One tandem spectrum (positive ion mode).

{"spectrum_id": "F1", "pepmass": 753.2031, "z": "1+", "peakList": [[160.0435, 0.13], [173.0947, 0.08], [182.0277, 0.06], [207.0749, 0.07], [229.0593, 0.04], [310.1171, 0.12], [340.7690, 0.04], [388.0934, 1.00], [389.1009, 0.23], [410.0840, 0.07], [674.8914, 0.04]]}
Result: The ion is C32H38N6NaO10S2+. Another ion of the same compound would help confirm this. Confidence 0.96. Retention 3.2 min.
Assigned peaks: 160.0435 = C6H10NO2S+; 173.0947 = C10H14NaO+; 182.0277 = C8H8NO2S+

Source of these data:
Sample origin: Homo sapiens
Mass spectrometer: maXis
Preparation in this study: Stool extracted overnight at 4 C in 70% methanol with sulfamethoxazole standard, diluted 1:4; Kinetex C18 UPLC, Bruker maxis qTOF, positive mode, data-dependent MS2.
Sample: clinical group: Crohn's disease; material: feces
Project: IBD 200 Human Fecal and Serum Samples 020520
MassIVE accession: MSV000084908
